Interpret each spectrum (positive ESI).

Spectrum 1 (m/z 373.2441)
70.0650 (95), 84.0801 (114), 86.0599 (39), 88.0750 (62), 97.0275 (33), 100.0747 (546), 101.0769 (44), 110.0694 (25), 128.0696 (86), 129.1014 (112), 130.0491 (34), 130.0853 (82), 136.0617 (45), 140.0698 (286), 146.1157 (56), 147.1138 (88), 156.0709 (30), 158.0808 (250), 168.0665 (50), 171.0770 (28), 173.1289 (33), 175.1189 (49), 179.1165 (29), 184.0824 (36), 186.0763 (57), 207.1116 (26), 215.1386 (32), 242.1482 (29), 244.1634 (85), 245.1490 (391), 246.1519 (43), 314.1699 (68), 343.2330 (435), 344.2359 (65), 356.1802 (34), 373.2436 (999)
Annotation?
Composition C17H33N4O5+; not identified further. Eluted at 0.2 min.
Peak formulas, by exact mass: 70.0650 = C4H8N+; 84.0801 = C5H10N+; 86.0599 = C4H8NO+; 88.0750 = C4H10NO+; 97.0275 = C5H5O2+; 100.0747 = C5H10NO+; 128.0696 = C6H10NO2+; 129.1014 = C6H13N2O+; 130.0491 = C5H8NO3+; 130.0853 = C6H12NO2+; 140.0698 = C7H10NO2+; 158.0808 = C7H12NO3+; 175.1189 = C6H15N4O2+; 179.1165 = C10H15N2O+; 186.0763 = C8H12NO4+; 215.1386 = C10H19N2O3+; 242.1482 = C11H20N3O3+; 245.1490 = C11H21N2O4+; 314.1699 = C14H24N3O5+ (C3H9N lost); 343.2330 = C16H31N4O4+ (CH2O lost); 373.2436 = C17H33N4O5+ precursor

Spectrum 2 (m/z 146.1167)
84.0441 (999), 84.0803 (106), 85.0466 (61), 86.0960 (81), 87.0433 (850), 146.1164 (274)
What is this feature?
Composition C7H16NO2+; not identified further. Likely class: Organonitrogen compounds. Eluted at 0.3 min.
Peak formulas, by exact mass: 84.0441 = C4H6NO+ (C3H10O lost); 84.0803 = C5H10N+ (C2H6O2 lost); 86.0960 = C5H12N+ (C2H4O2 lost); 87.0433 = C4H7O2+ (C3H9N lost); 146.1164 = C7H16NO2+ precursor

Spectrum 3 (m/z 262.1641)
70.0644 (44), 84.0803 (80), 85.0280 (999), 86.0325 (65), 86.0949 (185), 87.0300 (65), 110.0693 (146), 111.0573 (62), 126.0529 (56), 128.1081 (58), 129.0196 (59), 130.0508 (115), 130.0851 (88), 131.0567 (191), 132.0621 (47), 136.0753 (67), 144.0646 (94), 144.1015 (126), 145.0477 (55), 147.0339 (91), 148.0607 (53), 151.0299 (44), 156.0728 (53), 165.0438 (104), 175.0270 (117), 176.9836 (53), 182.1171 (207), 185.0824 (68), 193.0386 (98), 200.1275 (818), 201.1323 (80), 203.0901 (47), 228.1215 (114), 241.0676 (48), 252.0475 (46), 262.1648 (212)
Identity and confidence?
acylcarnitine; CAR 5:0;O; C12H23NO5; [M+H]+. Eluted at 0.5 min.
Peak formulas, by exact mass: 70.0644 = C4H8N+; 84.0803 = C5H10N+; 85.0280 = C4H5O2+; 130.0851 = C6H12NO2+; 136.0753 = C8H10NO+; 144.0646 = C6H10NO3+; 144.1015 = C7H14NO2+; 148.0607 = C5H10NO4+; 182.1171 = C10H16NO2+ (C2H8O3 lost); 200.1275 = C10H18NO3+ (C2H6O2 lost); 203.0901 = C9H15O5+ (C3H9N lost); 228.1215 = C11H18NO4+ (CH6O lost); 262.1648 = C12H24NO5+ precursor

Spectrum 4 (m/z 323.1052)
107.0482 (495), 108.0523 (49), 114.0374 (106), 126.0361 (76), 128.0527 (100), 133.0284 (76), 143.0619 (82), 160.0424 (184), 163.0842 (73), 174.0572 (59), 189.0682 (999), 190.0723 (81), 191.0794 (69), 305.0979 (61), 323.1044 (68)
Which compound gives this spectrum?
Ion C15H19N2O4S+, likely [M+H]+ of C15H18N2O4S; structure open. Eluted at 0.6 min.
Peak formulas, by exact mass: 107.0482 = C7H7O+; 114.0374 = C5H8NS+; 126.0361 = C6H8NS+; 128.0527 = C6H10NS+; 133.0284 = C8H5O2+; 160.0424 = C6H10NO2S+; 174.0572 = C7H12NO2S+; 189.0682 = C7H13N2O2S+; 323.1044 = C15H19N2O4S+ precursor

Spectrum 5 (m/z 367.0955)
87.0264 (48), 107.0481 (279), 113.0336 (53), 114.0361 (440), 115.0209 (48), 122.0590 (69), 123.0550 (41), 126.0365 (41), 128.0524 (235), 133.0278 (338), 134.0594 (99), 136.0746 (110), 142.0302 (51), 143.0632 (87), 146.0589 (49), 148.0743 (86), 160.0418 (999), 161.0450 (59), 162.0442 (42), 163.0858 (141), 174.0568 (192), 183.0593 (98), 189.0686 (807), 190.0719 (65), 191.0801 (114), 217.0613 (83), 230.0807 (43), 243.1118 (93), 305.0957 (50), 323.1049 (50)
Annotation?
Ion C16H19N2O6S+, likely [M+H]+ of C16H18N2O6S; structure open. Eluted at 0.6 min.
Peak formulas, by exact mass: 87.0264 = C4H7S+; 107.0481 = C7H7O+; 113.0336 = C4H5N2O2+; 114.0361 = C5H8NS+; 115.0209 = C5H7OS+; 122.0590 = C7H8NO+; 123.0550 = C6H7N2O+; 126.0365 = C6H8NS+; 128.0524 = C6H10NS+; 133.0278 = C8H5O2+; 134.0594 = C8H8NO+; 136.0746 = C8H10NO+; 143.0632 = C6H11N2S+; 146.0589 = C9H8NO+; 148.0743 = C9H10NO+; 160.0418 = C6H10NO2S+; 163.0858 = C9H11N2O+; 174.0568 = C7H12NO2S+; 191.0801 = C10H11N2O2+; 230.0807 = C13H12NO3+; 243.1118 = C14H15N2O2+; 305.0957 = C15H17N2O3S+ (CH2O3 lost); 323.1049 = C15H19N2O4S+ (CO2 lost)

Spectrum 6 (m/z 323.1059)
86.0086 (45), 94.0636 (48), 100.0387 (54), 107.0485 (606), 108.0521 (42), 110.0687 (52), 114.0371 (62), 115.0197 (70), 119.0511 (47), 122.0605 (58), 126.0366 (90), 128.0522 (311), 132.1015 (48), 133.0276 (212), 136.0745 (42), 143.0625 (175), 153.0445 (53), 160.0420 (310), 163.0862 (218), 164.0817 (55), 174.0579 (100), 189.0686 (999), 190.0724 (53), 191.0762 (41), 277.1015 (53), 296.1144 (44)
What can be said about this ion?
Ion C15H19N2O4S+, likely [M+H]+ of C15H18N2O4S; structure open. Eluted at 1.1 min.
Peak formulas, by exact mass: 100.0387 = C4H6NO2+; 107.0485 = C7H7O+; 114.0371 = C5H8NS+; 122.0605 = C7H8NO+; 126.0366 = C6H8NS+; 128.0522 = C6H10NS+; 132.1015 = C6H14NO2+; 133.0276 = C8H5O2+; 136.0745 = C8H10NO+; 143.0625 = C6H11N2S+; 160.0420 = C6H10NO2S+; 163.0862 = C9H11N2O+; 174.0579 = C7H12NO2S+; 189.0686 = C7H13N2O2S+

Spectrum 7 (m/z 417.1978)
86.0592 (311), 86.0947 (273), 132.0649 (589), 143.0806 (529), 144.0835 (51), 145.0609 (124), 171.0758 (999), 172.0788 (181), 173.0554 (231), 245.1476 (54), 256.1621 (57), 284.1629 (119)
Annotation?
Ion C17H29N4O8+, likely [M+H]+ of C17H28N4O8; structure open. Eluted at 2.2 min.
Candidates for C17H28N4O8 [M+H]+, with the chance of each: CC(C)CC(NC(=O)CNC(=O)C(N)CC(=O)O)C(=O)N1CC(O)CC1C(=O)O (in silico) 0.07; CCC(C)C(NC(=O)C(CC(=O)O)NC(=O)CN)C(=O)N1CC(O)CC1C(=O)O (in silico) 0.04; other 0.89
Peak formulas, by exact mass: 86.0592 = C4H8NO+; 132.0649 = C5H10NO3+; 143.0806 = C6H11N2O2+; 145.0609 = C5H9N2O3+; 171.0758 = C7H11N2O3+; 173.0554 = C6H9N2O4+; 245.1476 = C11H21N2O4+; 284.1629 = C16H20N4O+•

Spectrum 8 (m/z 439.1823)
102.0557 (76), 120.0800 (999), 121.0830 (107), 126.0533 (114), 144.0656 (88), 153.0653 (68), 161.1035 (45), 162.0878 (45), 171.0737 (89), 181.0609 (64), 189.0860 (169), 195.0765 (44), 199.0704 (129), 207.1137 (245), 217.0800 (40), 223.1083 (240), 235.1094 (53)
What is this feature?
Ion C19H27N4O8+, likely [M+H]+ of C19H26N4O8; structure open. Likely class: Polypeptides. Eluted at 2.2 min.
Candidates for C19H26N4O8 [M+H]+, with the chance of each: NC(CCC(=O)O)C(=O)NC(CO)C(=O)NC(Cc1ccccc1)C(=O)NCC(=O)O (in silico) 0.22; other 0.78
Peak formulas, by exact mass: 120.0800 = C8H10N+; 126.0533 = C4H6N4O+•; 144.0656 = C6H10NO3+; 153.0653 = C7H9N2O2+; 161.1035 = C5H13N4O2+; 181.0609 = C8H9N2O3+; 189.0860 = C7H13N2O4+; 195.0765 = C9H11N2O3+; 199.0704 = C8H11N2O4+

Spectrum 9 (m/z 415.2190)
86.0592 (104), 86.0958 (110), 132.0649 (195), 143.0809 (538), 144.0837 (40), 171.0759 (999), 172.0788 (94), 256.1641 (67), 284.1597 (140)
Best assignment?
Ion C18H31N4O7+, likely [M+H]+ of C18H30N4O7; structure open. Likely class: Carboxylic acids and derivatives. Eluted at 2.3 min.
Candidates for C18H30N4O7 [M+H]+, with the chance of each: CC(C)CC(NC(=O)CNC(=O)C1CC(O)CN1)C(=O)N1CC(O)CC1C(=O)O (in silico) 0.07; CC(=O)NC(C)C(=O)NCC(=O)NC(CC(C)C)C(=O)N1CC(O)CC1C(=O)O (in silico) 0.03; other 0.90
Peak formulas, by exact mass: 86.0592 = C4H8NO+; 86.0958 = C5H12N+; 132.0649 = C5H10NO3+; 143.0809 = C6H11N2O2+; 171.0759 = C7H11N2O3+; 256.1641 = C12H22N3O3+; 284.1597 = C13H22N3O4+

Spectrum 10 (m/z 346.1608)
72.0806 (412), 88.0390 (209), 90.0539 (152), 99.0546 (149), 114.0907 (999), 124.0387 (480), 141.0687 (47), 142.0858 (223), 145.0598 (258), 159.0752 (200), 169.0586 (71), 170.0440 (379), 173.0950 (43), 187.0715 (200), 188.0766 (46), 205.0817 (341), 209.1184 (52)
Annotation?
Ion C14H24N3O7+, likely [M+H]+ of C14H23N3O7; structure open. Likely class: Polypeptides. Eluted at 2.4 min.
Candidates for C14H23N3O7 [M+H]+, with the chance of each: CC(=O)NC(C(=O)NC(CC(=O)O)C(=O)NC(C)C(=O)O)C(C)C (in silico) 0.22; CC(=O)NC(C(=O)NC(C)C(=O)NC(CC(=O)O)C(=O)O)C(C)C 0.03; other 0.75
Peak formulas, by exact mass: 72.0806 = C4H10N+; 88.0390 = C3H6NO2+; 90.0539 = C3H8NO2+; 99.0546 = C4H7N2O+; 114.0907 = C6H12NO+; 124.0387 = C6H6NO2+; 141.0687 = C11H9+; 142.0858 = C7H12NO2+; 145.0598 = C5H9N2O3+; 159.0752 = C6H11N2O3+; 170.0440 = C7H8NO4+; 173.0950 = C12H13O+; 187.0715 = C7H11N2O4+; 205.0817 = C7H13N2O5+

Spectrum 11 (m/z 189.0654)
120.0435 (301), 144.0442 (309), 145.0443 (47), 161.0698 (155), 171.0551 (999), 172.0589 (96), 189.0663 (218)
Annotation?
Ion C10H9N2O2+, likely [M+H]+ of C10H8N2O2; structure open. Eluted at 2.4 min.
Peak formulas, by exact mass: 120.0435 = C7H6NO+ (C3H3NO lost); 144.0442 = C9H6NO+ (CH3NO lost); 161.0698 = C9H9N2O+ (CO lost); 171.0551 = C10H7N2O+ (H2O lost); 189.0663 = C10H9N2O2+ precursor

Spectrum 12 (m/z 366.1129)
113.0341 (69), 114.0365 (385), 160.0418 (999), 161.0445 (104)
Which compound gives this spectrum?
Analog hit: Phenethicillin | CC(Oc1ccccc1)C(=O)NC1C(=O)N2C1SC(C)(C)C2C(=O)O | [M+H]+ | delta +0.9952 | +N -CH. So [M+H]+ of C16H19N3O5S. The formula is firmer than the structure. Eluted at 2.4 min.
Peak formulas, by exact mass: 113.0341 = C4H5N2O2+; 114.0365 = C5H8NS+; 160.0418 = C6H10NO2S+

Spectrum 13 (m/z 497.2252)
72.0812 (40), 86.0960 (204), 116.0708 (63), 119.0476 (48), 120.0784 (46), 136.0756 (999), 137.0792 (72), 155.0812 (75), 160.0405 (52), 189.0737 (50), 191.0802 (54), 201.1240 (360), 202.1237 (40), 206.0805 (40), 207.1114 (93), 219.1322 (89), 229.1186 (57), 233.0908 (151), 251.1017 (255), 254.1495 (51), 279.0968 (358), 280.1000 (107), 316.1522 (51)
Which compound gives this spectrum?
Ion C22H33N4O9+, likely [M+H]+ of C22H32N4O9; structure open. Likely class: Polypeptides. Eluted at 2.5 min.
Peak formulas, by exact mass: 72.0812 = C4H10N+; 86.0960 = C5H12N+; 116.0708 = C5H10NO2+; 136.0756 = C8H10NO+; 155.0812 = C7H11N2O2+; 191.0802 = C10H11N2O2+; 206.0805 = C11H12NO3+; 207.1114 = C11H15N2O2+; 219.1322 = C9H19N2O4+; 229.1186 = C10H17N2O4+; 233.0908 = C12H13N2O3+; 251.1017 = C12H15N2O4+; 254.1495 = C12H20N3O3+; 279.0968 = C13H15N2O5+

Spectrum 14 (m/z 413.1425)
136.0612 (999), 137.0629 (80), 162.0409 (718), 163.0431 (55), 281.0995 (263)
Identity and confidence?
Putatively N6-Threonylcarbamoyladenosine (C15H20N6O8, [M+H]+): C1(O)C(O)C(CO)OC1n1cnc2c(NC(=O)NC(C(=O)O)C(C)O)ncnc21. Class: Purine nucleosides. Eluted at 2.6 min.
Peak formulas, by exact mass: 136.0612 = C5H6N5+ protonated adenine; 162.0409 = C6H4N5O+

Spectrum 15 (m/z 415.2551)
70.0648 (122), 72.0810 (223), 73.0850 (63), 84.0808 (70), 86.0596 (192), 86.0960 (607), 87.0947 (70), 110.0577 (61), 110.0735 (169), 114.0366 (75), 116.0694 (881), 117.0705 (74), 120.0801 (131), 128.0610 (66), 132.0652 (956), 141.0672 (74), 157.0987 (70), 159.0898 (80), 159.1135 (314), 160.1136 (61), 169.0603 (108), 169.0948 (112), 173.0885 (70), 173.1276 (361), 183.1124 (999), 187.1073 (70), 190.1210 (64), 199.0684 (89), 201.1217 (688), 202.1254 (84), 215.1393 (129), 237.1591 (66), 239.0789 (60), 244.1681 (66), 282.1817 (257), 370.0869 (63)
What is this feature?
Ion C19H35N4O6+, likely [M+H]+ of C19H34N4O6; structure open. Eluted at 2.8 min.
Candidates for C19H34N4O6 [M+H]+, with the chance of each: CC(C)CC(N)C(=O)NC(CO)C(=O)NC(C(=O)N1CCCC1C(=O)O)C(C)C (in silico) 0.09; CCC(C)C(N)C(=O)NC(CO)C(=O)NC(C(=O)N1CCCC1C(=O)O)C(C)C (in silico) 0.05; other 0.86
Peak formulas, by exact mass: 70.0648 = C4H8N+; 72.0810 = C4H10N+; 84.0808 = C5H10N+; 86.0596 = C4H8NO+; 86.0960 = C5H12N+; 116.0694 = C5H10NO2+; 120.0801 = C8H10N+; 132.0652 = C5H10NO3+; 169.0603 = C7H9N2O3+; 173.1276 = C8H17N2O2+; 183.1124 = C9H15N2O2+; 187.1073 = C8H15N2O3+; 215.1393 = C10H19N2O3+; 237.1591 = C13H21N2O2+; 244.1681 = C16H22NO+

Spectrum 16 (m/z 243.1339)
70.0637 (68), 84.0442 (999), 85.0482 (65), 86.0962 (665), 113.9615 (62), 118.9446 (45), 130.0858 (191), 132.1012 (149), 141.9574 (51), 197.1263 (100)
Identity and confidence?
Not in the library, but it fragments like Pyroglutamylvaline (CC(C)C(NC(=O)C1CCC(=O)N1)C(=O)O) offset by +14.0157 = +CH2. Formula C11H18N2O4, [M+H]+. Suggests one more CH2 (methylated form or homolog). The formula is firmer than the structure. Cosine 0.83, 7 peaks. Eluted at 2.9 min.
Peak formulas, by exact mass: 84.0442 = C4H6NO+; 86.0962 = C5H12N+; 130.0858 = C6H12NO2+; 132.1012 = C6H14NO2+

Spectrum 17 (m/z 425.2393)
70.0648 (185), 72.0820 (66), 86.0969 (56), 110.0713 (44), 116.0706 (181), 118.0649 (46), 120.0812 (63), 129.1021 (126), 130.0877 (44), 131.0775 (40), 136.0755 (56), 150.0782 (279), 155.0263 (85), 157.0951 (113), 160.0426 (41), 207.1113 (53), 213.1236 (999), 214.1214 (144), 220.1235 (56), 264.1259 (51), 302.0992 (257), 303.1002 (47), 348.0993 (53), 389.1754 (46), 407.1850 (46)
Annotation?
Composition C20H33N4O6+; not identified further. Eluted at 2.9 min.
Peak formulas, by exact mass: 70.0648 = C4H8N+; 86.0969 = C5H12N+; 110.0713 = C5H8N3+; 116.0706 = C5H10NO2+; 118.0649 = C8H8N+; 120.0812 = C8H10N+; 129.1021 = C6H13N2O+; 136.0755 = C8H10NO+; 150.0782 = C8H10N2O+•; 207.1113 = C11H15N2O2+; 213.1236 = C10H17N2O3+; 214.1214 = C14H16NO+

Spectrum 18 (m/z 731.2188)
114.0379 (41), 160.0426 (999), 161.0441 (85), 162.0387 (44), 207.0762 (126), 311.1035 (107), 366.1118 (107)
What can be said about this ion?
Composition C32H39N6O10S2+; not identified further. Likely class: Peptidomimetics. Eluted at 2.9 min.
Candidates for C32H38N6O10S2 [M+H]+, with the chance of each: CC1(C)SC(C(NC(=O)C(N)c2ccc(O)cc2)C(=O)NC(C(=O)NC2C(=O)N3C2SC(C)(C)C3C(=O)O)c2ccc(O)cc2)NC1C(=O)O 0.30; other 0.70
Peak formulas, by exact mass: 160.0426 = C6H10NO2S+; 162.0387 = C5H8NO5+; 207.0762 = C10H11N2O3+

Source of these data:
Source: Acinonyx jubatus
Instrument: maXis
Method: C18 positive ESI maXis
Health: healthy
Material: feces
Treatment: original diet (Special Beef)
Title: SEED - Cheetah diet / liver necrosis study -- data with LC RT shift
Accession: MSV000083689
